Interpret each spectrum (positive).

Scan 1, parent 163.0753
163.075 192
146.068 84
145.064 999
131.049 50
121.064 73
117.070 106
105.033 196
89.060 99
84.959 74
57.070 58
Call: Composition C10H11O2+; not identified further. Confidence 1.00. RT = 7.3 min.
Peak formulas, by exact mass: m/z 163.075 C10H11O2+ (precursor); m/z 145.064 C10H9O+ (loss of H2O); m/z 131.049 C9H7O+ (loss of CH4O); m/z 121.064 C8H9O+ (loss of C2H2O); m/z 117.070 C9H9+ (loss of CH2O2); m/z 105.033 C7H5O+ (loss of C3H6O)

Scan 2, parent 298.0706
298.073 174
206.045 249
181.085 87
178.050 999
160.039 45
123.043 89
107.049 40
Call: Ion C16H12NO5+, likely [M+H]+ of C16H11NO5; structure open. Confidence 0.99. RT = 7.3 min.
Peak formulas, by exact mass: m/z 298.073 C16H12NO5+ (precursor); m/z 206.045 C10H8NO4+ (loss of C6H4O); m/z 178.050 C9H8NO3+ (loss of C7H4O2); m/z 160.039 C9H6NO2+ (loss of C7H6O3); m/z 123.043 C7H7O2+ (loss of C9H5NO3); m/z 107.049 C7H7O+ (loss of C9H5NO4)
Possible structures for C16H11NO5 [M+H]+ (probability): O=C(c1ccc(O)c(O)c1)c1nccc2cc(O)c(O)cc12: 0.43; N#CC(=Cc1ccc(O)c(O)c1)C(=O)c1ccc(O)c(O)c1: 0.19; none of these: 0.38

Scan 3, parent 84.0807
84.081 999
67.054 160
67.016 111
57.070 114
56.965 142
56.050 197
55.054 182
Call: Composition C5H10N+; not identified further. Confidence 1.00. RT = 7.4 min.
Peak formulas, by exact mass: m/z 84.081 C5H10N+ (precursor); m/z 67.054 C5H7+ (loss of NH3); m/z 57.070 C4H9+ (loss of HCN); m/z 56.050 C3H6N+ (loss of C2H4); m/z 55.054 C4H7+ (loss of CH3N)

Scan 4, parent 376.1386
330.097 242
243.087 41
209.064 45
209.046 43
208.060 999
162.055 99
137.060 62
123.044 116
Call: Composition C19H22NO7+; not identified further. Confidence 0.97. RT = 7.4 min.
Peak formulas, by exact mass: m/z 330.097 C17H16NO6+ (loss of C2H6O); m/z 243.087 C11H15O6+ (loss of C8H7NO); m/z 208.060 C10H10NO4+ (loss of C9H12O3); m/z 162.055 C9H8NO2+; m/z 137.060 C8H9O2+; m/z 123.044 C7H7O2+

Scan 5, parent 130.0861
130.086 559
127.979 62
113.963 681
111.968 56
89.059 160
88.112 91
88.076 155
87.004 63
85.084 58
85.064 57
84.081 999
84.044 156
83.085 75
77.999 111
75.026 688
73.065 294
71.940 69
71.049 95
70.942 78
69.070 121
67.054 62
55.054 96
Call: Ion C6H12NO2+, likely [M+H]+ of C6H11NO2; structure open. Confidence 0.95. RT = 7.4 min.
Peak formulas, by exact mass: m/z 130.086 C6H12NO2+ (precursor); m/z 89.059 C4H9O2+ (loss of C2H3N); m/z 88.076 C4H10NO+ (loss of C2H2O); m/z 85.064 C5H9O+ (loss of CH3NO); m/z 84.081 C5H10N+ (loss of CH2O2); m/z 84.044 C4H6NO+ (loss of C2H6O); m/z 73.065 C4H9O+ (loss of C2H3NO); m/z 71.049 C4H7O+ (loss of C2H5NO); m/z 69.070 C5H9+ (loss of CH3NO2); m/z 67.054 C5H7+ (loss of CH5NO2); m/z 55.054 C4H7+ (loss of C2H5NO2)
Possible structures for C6H11NO2 [M+H]+ (probability): Pipecolic acid, O=C(O)C1CCCCN1: 0.11; cycloleucine, NC1(C(=O)O)CCCC1: 0.04; none of these: 0.85

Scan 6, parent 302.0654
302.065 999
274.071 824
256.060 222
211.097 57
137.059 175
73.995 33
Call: Ion C15H12NO6+, likely [M+H]+ of C15H11NO6; structure open. Confidence 0.73. RT = 7.4 min.
Peak formulas, by exact mass: m/z 302.065 C15H12NO6+ (precursor); m/z 274.071 C14H12NO5+ (loss of CO); m/z 256.060 C14H10NO4+ (loss of CH2O2)

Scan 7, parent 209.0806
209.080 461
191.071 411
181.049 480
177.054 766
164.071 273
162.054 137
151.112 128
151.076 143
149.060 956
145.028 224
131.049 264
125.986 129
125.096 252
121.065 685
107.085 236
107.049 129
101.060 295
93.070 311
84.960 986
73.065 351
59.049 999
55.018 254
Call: Composition C11H13O4+; not identified further. Confidence 1.00. RT = 7.4 min.
Peak formulas, by exact mass: m/z 209.080 C11H13O4+ (precursor); m/z 191.071 C11H11O3+ (loss of H2O); m/z 181.049 C9H9O4+ (loss of C2H4); m/z 177.054 C10H9O3+ (loss of CH4O); m/z 151.076 C9H11O2+ (loss of C2H2O2); m/z 149.060 C9H9O2+ (loss of C2H4O2); m/z 145.028 C9H5O2+ (loss of C2H8O2); m/z 131.049 C9H7O+ (loss of C2H6O3); m/z 125.096 C8H13O+ (loss of C3O3); m/z 121.065 C8H9O+ (loss of C3H4O3); m/z 107.085 C8H11+ (loss of C3H2O4); m/z 107.049 C7H7O+ (loss of C4H6O3); m/z 101.060 C5H9O2+ (loss of C6H4O2); m/z 93.070 C7H9+ (loss of C4H4O4); m/z 73.065 C4H9O+ (loss of C7H4O3); m/z 59.049 C3H7O+ (loss of C8H6O3); m/z 55.018 C3H3O+ (loss of C8H10O3)

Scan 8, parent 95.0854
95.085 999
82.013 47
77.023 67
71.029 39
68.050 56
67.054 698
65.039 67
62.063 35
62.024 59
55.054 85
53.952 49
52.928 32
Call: Composition C7H11+; not identified further. Confidence 1.00. RT = 7.4 min.
Peak formulas, by exact mass: m/z 95.085 C7H11+ (precursor); m/z 67.054 C5H7+ (loss of C2H4); m/z 65.039 C5H5+ (loss of C2H6); m/z 55.054 C4H7+ (loss of C3H4)

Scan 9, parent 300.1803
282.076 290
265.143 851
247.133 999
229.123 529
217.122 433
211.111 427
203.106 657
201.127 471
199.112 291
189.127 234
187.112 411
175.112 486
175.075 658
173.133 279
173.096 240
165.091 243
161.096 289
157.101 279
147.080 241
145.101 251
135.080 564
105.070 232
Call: Ion C15H26NO5+, likely [M+NH4]+ of C15H22O5; structure open. Confidence 0.98. RT = 7.5 min.
Peak formulas, by exact mass: m/z 265.143 C15H21O4+ (loss of H2O + NH3); m/z 247.133 C15H19O3+ (loss of 2 H2O + NH3); m/z 229.123 C15H17O2+ (loss of H9NO3); m/z 217.122 C14H17O2+ (loss of CH9NO3); m/z 211.111 C15H15O+ (loss of H11NO4); m/z 203.106 C13H15O2+ (loss of C2H11NO3); m/z 201.127 C14H17O+ (loss of CH9NO4); m/z 199.112 C14H15O+ (loss of CH11NO4); m/z 189.127 C13H17O+ (loss of C2H9NO4); m/z 187.112 C13H15O+ (loss of C2H11NO4); m/z 175.112 C12H15O+ (loss of C3H11NO4); m/z 173.133 C13H17+ (loss of C2H9NO5); m/z 173.096 C12H13O+ (loss of C3H13NO4); m/z 165.091 C10H13O2+ (loss of C5H13NO3); m/z 161.096 C11H13O+ (loss of C4H13NO4); m/z 157.101 C12H13+ (loss of C3H13NO5); m/z 147.080 C10H11O+ (loss of C5H15NO4); m/z 145.101 C11H13+ (loss of C4H13NO5); m/z 135.080 C9H11O+ (loss of C6H15NO4); m/z 105.070 C8H9+ (loss of C7H17NO5)

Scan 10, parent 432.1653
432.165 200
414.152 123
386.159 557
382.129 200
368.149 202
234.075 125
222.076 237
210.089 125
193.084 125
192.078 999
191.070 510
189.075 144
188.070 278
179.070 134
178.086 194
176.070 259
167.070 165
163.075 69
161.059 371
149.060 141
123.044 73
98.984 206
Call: Ion C22H26NO8+, likely [M+H]+ of C22H25NO8; structure open. Confidence 0.95. RT = 7.5 min.
Peak formulas, by exact mass: m/z 432.165 C22H26NO8+ (precursor); m/z 414.152 C22H24NO7+ (loss of H2O); m/z 386.159 C21H24NO6+ (loss of CH2O2); m/z 382.129 C21H20NO6+ (loss of CH6O2); m/z 368.149 C21H22NO5+ (loss of CH2O2 + H2O); m/z 234.075 C12H12NO4+ (loss of C10H14O4); m/z 222.076 C11H12NO4+; m/z 210.089 C11H14O4+•; m/z 192.078 C11H12O3+•; m/z 191.070 C11H11O3+; m/z 189.075 C8H13O5+; m/z 188.070 C11H10NO2+; m/z 179.070 C10H11O3+; m/z 178.086 C10H12NO2+; m/z 176.070 C10H10NO2+; m/z 167.070 C9H11O3+; m/z 163.075 C10H11O2+; m/z 161.059 C10H9O2+; m/z 149.060 C9H9O2+; m/z 123.044 C7H7O2+

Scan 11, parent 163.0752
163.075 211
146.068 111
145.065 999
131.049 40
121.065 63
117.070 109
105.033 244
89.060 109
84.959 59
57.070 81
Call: Composition C10H11O2+; not identified further. Possibly formed in the source. Confidence 1.00. RT = 7.5 min.
Peak formulas, by exact mass: m/z 163.075 C10H11O2+ (precursor); m/z 145.065 C10H9O+ (loss of H2O); m/z 131.049 C9H7O+ (loss of CH4O); m/z 121.065 C8H9O+ (loss of C2H2O); m/z 117.070 C9H9+ (loss of CH2O2); m/z 105.033 C7H5O+ (loss of C3H6O)

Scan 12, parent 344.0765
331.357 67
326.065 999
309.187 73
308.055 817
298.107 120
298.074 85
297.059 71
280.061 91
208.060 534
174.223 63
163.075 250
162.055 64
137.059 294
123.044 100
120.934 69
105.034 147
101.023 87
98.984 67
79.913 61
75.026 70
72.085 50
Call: Ion C17H14NO7+, likely [M+H]+ of C17H13NO7; structure open. Confidence 0.86. RT = 7.5 min.
Peak formulas, by exact mass: m/z 326.065 C17H12NO6+ (loss of H2O); m/z 308.055 C17H10NO5+ (loss of 2 H2O); m/z 280.061 C16H10NO4+ (loss of CH2O2 + H2O); m/z 208.060 C10H10NO4+ (loss of C7H4O3); m/z 162.055 C9H8NO2+ (loss of C8H6O5); m/z 137.059 C8H9O2+; m/z 123.044 C7H7O2+; m/z 105.034 C7H5O+; m/z 101.023 C4H5O3+

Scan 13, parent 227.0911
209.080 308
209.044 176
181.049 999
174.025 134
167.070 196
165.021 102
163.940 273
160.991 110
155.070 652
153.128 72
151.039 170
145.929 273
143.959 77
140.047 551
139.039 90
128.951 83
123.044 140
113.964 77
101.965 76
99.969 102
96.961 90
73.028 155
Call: Ion C11H15O5+, likely [M+H]+ of C11H14O5; structure open. Likely class: Organooxygen compounds. Confidence 0.93. RT = 7.6 min.
Peak formulas, by exact mass: m/z 209.080 C11H13O4+ (loss of H2O); m/z 181.049 C9H9O4+ (loss of C2H6O); m/z 167.070 C9H11O3+ (loss of C2H4O2); m/z 155.070 C8H11O3+ (loss of C3H4O2); m/z 151.039 C8H7O3+ (loss of C3H8O2); m/z 140.047 C7H8O3+•; m/z 139.039 C7H7O3+ (loss of C4H8O2); m/z 123.044 C7H7O2+ (loss of C4H8O3); m/z 73.028 C3H5O2+ (loss of C8H10O3)

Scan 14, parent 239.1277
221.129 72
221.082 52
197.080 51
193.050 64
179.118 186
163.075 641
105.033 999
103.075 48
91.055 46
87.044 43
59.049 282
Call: Ion C13H19O4+, likely [M+H]+ of C13H18O4; structure open. Confidence 0.97. RT = 7.6 min.
Peak formulas, by exact mass: m/z 197.080 C10H13O4+ (loss of C3H6); m/z 163.075 C10H11O2+ (loss of C3H8O2); m/z 105.033 C7H5O+ (loss of C6H14O3); m/z 103.075 C5H11O2+ (loss of C8H8O2); m/z 91.055 C7H7+ (loss of C6H12O4); m/z 87.044 C4H7O2+ (loss of C9H12O2); m/z 59.049 C3H7O+ (loss of C10H12O3)
Possible structures for C13H18O4 [M+H]+ (probability): 2-[2-(2-methoxyethoxy)ethoxy]-1-phenylethanone, COCCOCCOCC(=O)c1ccccc1: 0.14; 1-(2-hydroxypropoxy)propan-2-yl benzoate, CC(O)COCC(C)OC(=O)c1ccccc1: 0.09; none of these: 0.77

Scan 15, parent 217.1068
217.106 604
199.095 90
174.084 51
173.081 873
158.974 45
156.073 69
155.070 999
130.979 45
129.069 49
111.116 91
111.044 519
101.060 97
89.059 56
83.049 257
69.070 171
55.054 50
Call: Composition C10H17O5+; not identified further. Confidence 0.99. RT = 7.6 min.
Peak formulas, by exact mass: m/z 217.106 C10H17O5+ (precursor); m/z 199.095 C10H15O4+ (loss of H2O); m/z 173.081 C8H13O4+ (loss of C2H4O); m/z 155.070 C8H11O3+ (loss of C2H6O2); m/z 111.116 C8H15+ (loss of C2H2O5); m/z 111.044 C6H7O2+ (loss of C4H10O3); m/z 101.060 C5H9O2+ (loss of C5H8O3); m/z 89.059 C4H9O2+ (loss of C6H8O3); m/z 83.049 C5H7O+ (loss of C5H10O4); m/z 69.070 C5H9+ (loss of C5H8O5); m/z 55.054 C4H7+ (loss of C6H10O5)

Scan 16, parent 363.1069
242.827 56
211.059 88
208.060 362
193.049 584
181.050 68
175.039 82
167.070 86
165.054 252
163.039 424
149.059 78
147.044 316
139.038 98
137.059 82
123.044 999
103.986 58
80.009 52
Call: Composition C18H19O8+; not identified further. Confidence 1.00. RT = 7.6 min.
Peak formulas, by exact mass: m/z 211.059 C10H11O5+ (loss of C8H8O3); m/z 193.049 C10H9O4+ (loss of C8H10O4); m/z 181.050 C9H9O4+ (loss of C9H10O4); m/z 175.039 C10H7O3+ (loss of C8H12O5); m/z 167.070 C9H11O3+ (loss of C9H8O5); m/z 165.054 C9H9O3+ (loss of C9H10O5); m/z 163.039 C9H7O3+; m/z 149.059 C9H9O2+; m/z 147.044 C9H7O2+; m/z 139.038 C7H7O3+; m/z 137.059 C8H9O2+; m/z 123.044 C7H7O2+

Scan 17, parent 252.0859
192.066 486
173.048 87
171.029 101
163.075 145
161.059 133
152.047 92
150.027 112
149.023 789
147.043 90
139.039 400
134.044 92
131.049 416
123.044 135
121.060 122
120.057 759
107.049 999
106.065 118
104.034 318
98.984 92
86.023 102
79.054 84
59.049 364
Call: Ion C12H14NO5+, likely [M+H]+ of C12H13NO5; structure open. Confidence 0.85. RT = 7.6 min.
Peak formulas, by exact mass: m/z 192.066 C10H10NO3+ (loss of C2H4O2); m/z 171.029 C7H7O5+ (loss of C5H7N); m/z 163.075 C10H11O2+ (loss of C2H3NO3); m/z 161.059 C10H9O2+ (loss of C2H5NO3); m/z 149.023 C8H5O3+ (loss of C4H9NO2); m/z 147.043 C9H7O2+ (loss of C3H7NO3); m/z 139.039 C7H7O3+ (loss of C5H7NO2); m/z 134.044 C4H8NO4+ (loss of C8H6O); m/z 131.049 C9H7O+ (loss of C3H7NO4); m/z 123.044 C7H7O2+ (loss of C5H7NO3); m/z 120.057 C8H8O+•; m/z 107.049 C7H7O+ (loss of C5H7NO4); m/z 106.065 C7H8N+ (loss of C5H6O5); m/z 104.034 C3H6NO3+ (loss of C9H8O2); m/z 86.023 C3H4NO2+ (loss of C9H10O3); m/z 79.054 C6H7+ (loss of C6H7NO5); m/z 59.049 C3H7O+ (loss of C9H7NO4)

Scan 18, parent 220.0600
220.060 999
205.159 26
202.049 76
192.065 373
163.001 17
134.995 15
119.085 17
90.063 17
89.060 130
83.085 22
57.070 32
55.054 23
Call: Composition C11H10NO4+; not identified further. Confidence 0.99. RT = 7.6 min.
Peak formulas, by exact mass: m/z 220.060 C11H10NO4+ (precursor); m/z 202.049 C11H8NO3+ (loss of H2O); m/z 192.065 C10H10NO3+ (loss of CO)

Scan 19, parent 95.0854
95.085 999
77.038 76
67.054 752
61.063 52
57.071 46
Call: Composition C7H11+; not identified further. Confidence 0.99. RT = 7.6 min.
Peak formulas, by exact mass: m/z 95.085 C7H11+ (precursor); m/z 67.054 C5H7+ (loss of C2H4)

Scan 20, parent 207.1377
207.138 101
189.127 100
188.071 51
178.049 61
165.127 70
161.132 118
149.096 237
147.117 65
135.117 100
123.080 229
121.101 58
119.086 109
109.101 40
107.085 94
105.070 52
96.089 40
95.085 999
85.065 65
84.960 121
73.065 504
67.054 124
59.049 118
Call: Composition C13H19O2+; not identified further. Confidence 0.99. RT = 7.7 min.
Peak formulas, by exact mass: m/z 207.138 C13H19O2+ (precursor); m/z 189.127 C13H17O+ (loss of H2O); m/z 165.127 C11H17O+ (loss of C2H2O); m/z 161.132 C12H17+ (loss of CH2O2); m/z 149.096 C10H13O+ (loss of C3H6O); m/z 147.117 C11H15+ (loss of C2H4O2); m/z 135.117 C10H15+ (loss of C3H4O2); m/z 123.080 C8H11O+ (loss of C5H8O); m/z 121.101 C9H13+ (loss of C4H6O2); m/z 119.086 C9H11+ (loss of C4H8O2); m/z 109.101 C8H13+ (loss of C5H6O2); m/z 107.085 C8H11+ (loss of C5H8O2); m/z 105.070 C8H9+ (loss of C5H10O2); m/z 95.085 C7H11+ (loss of C6H8O2); m/z 85.065 C5H9O+ (loss of C8H10O); m/z 73.065 C4H9O+ (loss of C9H10O); m/z 67.054 C5H7+ (loss of C8H12O2); m/z 59.049 C3H7O+ (loss of C10H12O)

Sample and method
The study covers: Bacteria, Fungi
MS platform: Q Exactive Plus
This injection: material: wood shavings extract; method: reverse phase LC-MS/MS, Q Exactive Plus; extract: 50% methanol soak
Study: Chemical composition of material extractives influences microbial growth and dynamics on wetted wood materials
